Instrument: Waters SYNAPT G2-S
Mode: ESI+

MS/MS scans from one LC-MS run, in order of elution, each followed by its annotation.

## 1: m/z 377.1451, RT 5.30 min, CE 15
(145.076, 13)
(170.072, 7)
(172.087, 44) C10H10N3+
(173.091, 6)
(198.066, 33) C11H8N3O+
(243.088, 100)
(244.090, 14)
(377.145, 25) C17H21N4O6+ (precursor)
Assignment: Level 3: C17H20N4O6 | [M+H]+ | Riboflavin or isomer | Cc1cc2nc3c(=O)[nH]c(=O)nc-3n(CC(O)C(O)C(O)CO)c2cc1C. Belongs to Pteridines and derivatives.

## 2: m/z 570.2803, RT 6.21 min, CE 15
(105.070, 28) C8H9+
(117.070, 17) C9H9+
(121.102, 14) C9H13+
(129.071, 19) C10H9+
(131.087, 27) C10H11+
(133.101, 15) C10H13+
(145.102, 15) C11H13+
(147.116, 11)
(155.010, 14) C3H8O5P+
(157.100, 9)
(159.120, 11)
(169.100, 11)
(171.118, 17) C13H15+
(185.134, 14) C14H17+
(197.137, 10)
(293.224, 11) C15H34O3P+
(385.273, 100)
(386.275, 40)
Assignment: [M+H]+ of C28H44NO9P. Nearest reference: LPS 22:6; the fit is partial. Class: lysophosphatidylserine.

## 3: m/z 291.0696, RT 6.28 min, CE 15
(144.103, 4)
(159.029, 100) C5H4N4NaO+
Assignment: Inosine, O=c1nc[nH]c2c1ncn2C1OC(CO)C(O)C1O or a close isomer (C10H12N4O5, [M+Na]+). Class: Purine nucleosides. (p = 0.94).
Ranked candidates for C10H12N4O5 [M+Na]+: Inosine, O=c1nc[nH]c2c1ncn2C1OC(CO)C(O)C1O, p=50% | other, p=50%

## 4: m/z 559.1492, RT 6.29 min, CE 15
(159.028, 100) C5H4N4NaO+
(160.031, 5)
(291.070, 53)
(292.072, 7)
Assignment: Composition C20H24N8NaO10+; not identified further. Class: Purine nucleosides. (p = 0.99)

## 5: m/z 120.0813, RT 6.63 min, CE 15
(103.055, 100) C8H7+
(104.061, 8)
(118.063, 8)
(120.082, 38) C8H10N+ (precursor)
Assignment: Composition C8H10N+; not identified further. (p = 1.00)

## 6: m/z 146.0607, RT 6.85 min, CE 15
(109.038, 5)
(109.052, 10)
(117.058, 85) C8H7N+•
(118.065, 100) C8H8N+
(119.069, 22)
(130.064, 4)
(133.090, 6)
(134.895, 5)
(146.062, 10) C9H8NO+ (precursor)
Assignment: Composition C9H8NO+; not identified further. (p = 1.00)

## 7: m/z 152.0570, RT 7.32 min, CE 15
(107.036, 10) C4H3N4+
(110.035, 49) C4H4N3O+
(135.030, 100) C5H3N4O+
(135.100, 5)
(136.030, 5)
(136.035, 5)
(152.056, 28) C5H6N5O+ (precursor)
Assignment: Composition C5H6N5O+; not identified further. (p = 1.00)

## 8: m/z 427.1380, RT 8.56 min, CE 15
(119.035, 5)
(134.027, 5) C4H8NO2S+
(136.062, 100) C5H6N5+
(137.065, 6)
(144.066, 36) C6H10NO3+
Assignment: C16H23N6O6S+; most likely C16H22N6O6S as [M+H]+. No structure assigned. Class: 5'-deoxyribonucleosides. (p = 0.98).
Ranked candidates for C16H22N6O6S [M+H]+: CC(=O)NC(CCSCC1OC(n2cnc3c(N)ncnc32)C(O)C1O)C(=O)O (in silico), p=21% | other, p=79%

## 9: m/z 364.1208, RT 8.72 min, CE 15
(124.038, 10) C4H7NNaO2+
(143.032, 100) C4H8NaO4+
(244.080, 49) C8H15NNaO6+
(245.083, 7)
(364.121, 42) C12H23NNaO10+ (precursor)
Assignment: C12H23NNaO10+; most likely C12H23NO10 as [M+Na]+. No structure assigned. (p = 0.98)

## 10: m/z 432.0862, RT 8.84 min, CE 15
(194.043, 7)
(212.051, 2)
(212.057, 3)
(261.034, 25)
(263.030, 3)
(267.041, 11) C9H12N2NaO4S+
(315.061, 2)
(327.044, 7)
(338.096, 4) C12H17N3NaO7+
(344.071, 2) C11H19N3NaO4S2+
(345.048, 2)
(345.055, 5) C11H18N2NaO5S2+
(357.056, 5) C12H18N2NaO5S2+
(372.084, 4) C12H19N3NaO7S+
(375.065, 20) C12H20N2NaO6S2+
(376.066, 3)
(390.077, 6) C12H21N3NaO6S2+
(432.086, 100) C14H23N3NaO7S2+ (precursor)
Assignment: C14H23N3NaO7S2+; most likely C14H23N3O7S2 as [M+Na]+. No structure assigned. (p = 0.92).
Ranked candidates for C14H23N3O7S2 [M+Na]+: CCSSCC(NC(=O)CCC(NC(C)=O)C(=O)O)C(=O)NCC(=O)O (in silico), p=20% | other, p=80%

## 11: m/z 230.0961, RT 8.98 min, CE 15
(100.022, 8) C4H6NS+
(127.033, 100) C5H7N2S+
(128.036, 5)
(143.028, 7) C5H7N2OS+
(186.106, 4) C8H16N3S+
Assignment: Composition C9H16N3O2S+; not identified further. Class: Carboxylic acids and derivatives. (p = 0.92)

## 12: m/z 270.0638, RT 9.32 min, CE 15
(108.012, 15) C2H6NO2S+
(108.997, 6) C2H5O3S+
(112.040, 35) C5H6NO2+
(120.012, 36) C3H6NO2S+
(122.060, 9) C7H8NO+
(126.023, 10) C2H8NO3S+
(138.023, 100) C3H8NO3S+
(143.058, 6)
(152.038, 4) C4H10NO3S+
(164.038, 11) C5H10NO3S+
(168.029, 6) C7H6NO4+
(168.035, 7)
(180.033, 13) C5H10NO4S+
(192.033, 7) C6H10NO4S+
(204.032, 34) C7H10NO4S+
(210.044, 4) C6H12NO5S+
(252.054, 17) C8H14NO6S+
(270.063, 4) C8H16NO7S+ (precursor)
Assignment: Composition C8H16NO7S+; not identified further. (p = 0.97).
Ranked candidates for C8H17NO8S [M+H-H2O]+: O=C(CNCCS(=O)(=O)O)C(O)C(O)C(O)CO, p=36% | other, p=64%

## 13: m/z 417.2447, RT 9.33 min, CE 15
(112.087, 8) C5H10N3+
(115.087, 4) C5H11N2O+
(116.071, 9) C5H10NO2+
(128.106, 2)
(128.120, 1)
(130.098, 5) C5H12N3O+
(138.091, 2) C8H12NO+
(156.114, 15) C7H14N3O+
(158.093, 21) C6H12N3O2+
(173.129, 4) C8H17N2O2+
(175.120, 36) C6H15N4O2+
(197.127, 2)
(271.177, 12) C12H23N4O3+
(288.201, 3)
(387.232, 2)
(399.234, 7)
(400.237, 1)
(417.245, 100) C17H33N6O6+ (precursor)
Assignment: C17H33N6O6+; most likely C17H32N6O6 as [M+H]+. No structure assigned. Class: Polypeptides. (p = 0.98)

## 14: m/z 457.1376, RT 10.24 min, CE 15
(121.011, 4) C7H5S+
(129.066, 7) C5H9N2O2+
(140.017, 100) C6H6NOS+
(141.020, 10)
(142.012, 5)
(149.006, 9) C8H5OS+
(166.033, 37) C8H8NOS+
(182.027, 9) C8H8NO2S+
(208.043, 42) C10H10NO2S+
(209.046, 5)
(311.070, 5) C13H15N2O5S+
(328.094, 6) C16H14N3O5+
(382.106, 16) C16H20N3O6S+
Assignment: C18H25N4O8S+; most likely C18H24N4O8S as [M+H]+. No structure assigned. Class: Carboxylic acids and derivatives. (p = 1.00).
Ranked candidates for C18H24N4O8S [M+H]+: acetaminophen glutathione conjugate, CC(=O)Nc1ccc(O)c(SCC(NC(=O)CCC(N)C(=O)O)C(=O)NCC(=O)O)c1, p=52% | other, p=48%

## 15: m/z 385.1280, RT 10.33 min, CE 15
(119.035, 6) C5H3N4+
(134.027, 23) C4H8NO2S+
(136.062, 100) C5H6N5+
(137.064, 6)
Assignment: S-adenosylhomocysteine, Nc1ncnc2c1ncn2C1OC(CSCCC(N)C(=O)O)C(O)C1O or a close isomer (C14H20N6O5S, [M+H]+). Class: 5'-deoxyribonucleosides. (p = 0.97).
Ranked candidates for C14H20N6O5S [M+H]+: S-adenosylhomocysteine, Nc1ncnc2c1ncn2C1OC(CSCCC(N)C(=O)O)C(O)C1O, p=40% | other, p=60%

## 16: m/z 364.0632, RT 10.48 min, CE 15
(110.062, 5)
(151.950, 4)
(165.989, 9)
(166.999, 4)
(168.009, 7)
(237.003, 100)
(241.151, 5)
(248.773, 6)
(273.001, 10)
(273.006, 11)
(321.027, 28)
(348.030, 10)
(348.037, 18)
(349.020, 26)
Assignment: Unassigned.

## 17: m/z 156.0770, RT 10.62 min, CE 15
(110.072, 100) C5H8N3+ histidine immonium
Assignment: C6H9N3O2, seen as [M+H]+; assigned to histidine, NC(Cc1c[nH]cn1)C(=O)O. Class: Carboxylic acids and derivatives. (p = 0.90).
Ranked candidates for C6H9N3O2 [M+H]+: histidine, NC(Cc1c[nH]cn1)C(=O)O, p=90% | other, p=10%

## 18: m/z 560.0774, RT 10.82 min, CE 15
(136.062, 100) C5H6N5+
(137.065, 6)
(348.070, 12)
Assignment: Adenosine 5'-diphosphoribose, Nc1ncnc2c1ncn2C1OC(COP(=O)(O)OP(=O)(O)OCC(O)C(O)C(O)C=O)C(O)C1O or a close isomer (C15H23N5O14P2, [M+H]+). Class: Purine nucleotides. (p = 0.99).
Ranked candidates for C15H23N5O14P2 [M+H]+: Adenosine 5'-diphosphoribose, Nc1ncnc2c1ncn2C1OC(COP(=O)(O)OP(=O)(O)OCC2OC(O)C(O)C2O)C(O)C1O, p=13% | other, p=87%

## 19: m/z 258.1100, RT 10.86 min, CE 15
(104.108, 66) C5H14NO+
(125.000, 100) C2H6O4P+
(166.063, 20) C5H13NO3P+
(184.074, 25) C5H15NO4P+
Assignment: Composition C8H21NO6P+; not identified further. Class: Glycerophospholipids. (p = 1.00)

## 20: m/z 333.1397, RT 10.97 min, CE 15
(112.076, 16) C6H10NO+
(112.088, 13) C5H10N3+
(113.071, 34) C5H9N2O+
(114.056, 33) C5H8NO2+
(115.087, 100) C5H11N2O+
(116.071, 50) C5H10NO2+
(157.098, 32) C7H13N2O2+
(158.081, 86) C7H12NO3+
(158.093, 28) C6H12N3O2+
(159.077, 38) C6H11N2O3+
(164.082, 19) C8H10N3O+
(176.067, 11) C5H10N3O4+
(184.967, 12)
(200.103, 13) C8H14N3O3+
(210.088, 18) C9H12N3O3+
(228.098, 10) C9H14N3O4+
(291.130, 11) C10H19N4O6+
(333.140, 74) C12H21N4O7+ (precursor)
Assignment: C12H21N4O7+; most likely C12H20N4O7 as [M+H]+. No structure assigned. Class: Carboxylic acids and derivatives. (p = 0.98).
Ranked candidates for C12H20N4O7 [M+H]+: CC(=O)NC(CCCNC(=N)NC(CC(=O)O)C(=O)O)C(=O)O (in silico), p=22% | other, p=78%

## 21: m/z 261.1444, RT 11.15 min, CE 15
(100.076, 5) C5H10NO+
(215.139, 100) C10H19N2O3+
(216.142, 9)
(261.144, 38) C11H21N2O5+ (precursor)
Assignment: C11H21N2O5+; most likely C11H20N2O5 as [M+H]+. No structure assigned. Class: Carboxylic acids and derivatives. (p = 0.76)

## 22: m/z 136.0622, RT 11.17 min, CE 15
(106.984, 4)
(109.051, 13) C4H5N4+
(117.883, 5)
(119.036, 100) C5H3N4+
(120.040, 14)
(136.061, 74) C5H6N5+ (precursor)
(136.066, 17)
Assignment: Composition C5H6N5+; not identified further. Class: Imidazopyrimidines. Possibly formed in the source. (p = 0.98)

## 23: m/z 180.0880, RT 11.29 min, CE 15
(107.025, 48) C5H3N2O+
(108.056, 18) C5H6N3+
(110.035, 13) C4H4N3O+
(110.071, 26) C5H8N3+
(119.035, 35) C5H3N4+
(121.041, 12)
(121.051, 15) C5H5N4+
(135.031, 23) C5H3N4O+
(135.067, 100) C6H7N4+
(138.067, 25) C6H8N3O+
(139.062, 13) C5H7N4O+
(147.030, 17)
(151.062, 22) C6H7N4O+
(152.058, 19) C5H6N5O+
(163.062, 51) C7H7N4O+
(164.057, 85) C6H6N5O+
(165.064, 47) C6H7N5O+•
(180.087, 29) C7H10N5O+ (precursor)
Assignment: C7H10N5O+; most likely C7H9N5O as [M+H]+. No structure assigned. (p = 0.86)

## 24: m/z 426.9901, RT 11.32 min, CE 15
(110.061, 10)
(119.011, 13) C5H4NaO2+
(120.045, 10)
(120.967, 32)
(180.903, 29)
(184.060, 12) C8H10NO4+
(198.975, 14) C2H4N2O7P+
(200.932, 100)
(214.947, 14)
(216.987, 23)
(232.959, 37)
(234.998, 16)
(249.047, 44)
(254.941, 10)
(282.097, 10)
(296.953, 10)
(329.014, 18) C9H11N2NaO8P+
(347.025, 70) C9H13N2NaO9P+
Assignment: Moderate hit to Uridine 5'-diphosphate, O=c1nc(O)ccn1C1OC(COP(=O)(O)OP(=O)(O)O)C(O)C1O; C9H14N2O12P2 as [M+Na]+. The formula is firmer than the structure. Belongs to Nucleosides, nucleotides, and analogues / Pyrimidine nucleotides.

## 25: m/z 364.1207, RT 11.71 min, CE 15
(124.038, 7) C4H7NNaO2+
(143.032, 100) C4H8NaO4+
(144.036, 5)
(244.079, 43) C8H15NNaO6+
(245.064, 4) C8H14NaO7+
(305.084, 43) C10H18NaO9+
(364.121, 37) C12H23NNaO10+ (precursor)
Assignment: C12H23NNaO10+; most likely C12H23NO10 as [M+Na]+. No structure assigned. (p = 0.99)

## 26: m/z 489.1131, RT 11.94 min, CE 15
(125.000, 6) C2H6O4P+
(184.074, 100) C5H15NO4P+ phosphocholine head group
(185.077, 5)
(264.040, 35)
(360.060, 6)
Assignment: Neutral formula C14H26N4O11P2 ([M+H]+); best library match Citicoline, SMILES C[N+](C)(C)CCOP(=O)([O-])OP(=O)(O)OCC1OC(n2ccc(N)nc2=O)C(O)C1O. Class: Nucleosides, nucleotides, and analogues > Pyrimidine nucleotides.

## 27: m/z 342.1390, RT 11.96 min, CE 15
(108.045, 16) C6H6NO+
(109.029, 17) C6H5O2+
(110.061, 16) C6H8NO+
(115.039, 17) C5H7O3+
(126.055, 45) C6H8NO2+
(127.039, 30) C6H7O3+
(138.055, 24) C7H8NO2+
(144.066, 89) C6H10NO3+
(150.057, 14)
(156.066, 24) C7H10NO3+
(162.055, 15) C9H8NO2+
(162.077, 54) C6H12NO4+
(174.076, 26) C7H12NO4+
(186.076, 24) C8H12NO4+
(204.087, 20) C8H14NO5+
(240.087, 100) C11H14NO5+
(288.107, 83) C12H18NO7+
(306.118, 80) C12H20NO8+
Assignment: C12H24NO10+; most likely C12H23NO10 as [M+H]+. No structure assigned. (p = 0.96).
Ranked candidates for C12H23NO10 [M+H]+: O=C(CNC1C(O)OC(CO)C(O)C1O)C(O)C(O)C(O)CO, p=10% | O=CC(NCC(=O)C(O)C(O)C(O)CO)C(O)C(O)C(O)CO (in silico), p=6% | other, p=84%

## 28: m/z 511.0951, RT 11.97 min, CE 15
(112.051, 7) C4H6N3O+
(134.034, 14)
(146.982, 48) C2H5NaO4P+
(206.051, 5)
(206.056, 13)
(226.082, 10)
(226.948, 100)
(268.010, 11)
(286.021, 8)
(322.970, 6) C7H10NaO9P2+
(328.030, 11)
(400.052, 5)
(452.021, 14)
(511.096, 12) C14H26N4NaO11P2+ (precursor)
Assignment: Formula C14H26N4O11P2, ion [M+Na]+. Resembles Citicoline (OC1C(O)C(COP(=O)(O)OP(=O)([O-])OCC[N+](C)(C)C)OC1n1ccc(N)nc1=O) but not peak for peak; possibly an isomer. Class: Pyrimidine nucleotides.

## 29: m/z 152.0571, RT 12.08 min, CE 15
(110.036, 25) C4H4N3O+
(134.046, 4) C5H4N5+
(135.030, 100) C5H3N4O+
(136.035, 6)
(152.057, 22) C5H6N5O+ (precursor)
Assignment: Composition C5H6N5O+; not identified further. Class: Imidazopyrimidines. (p = 1.00)
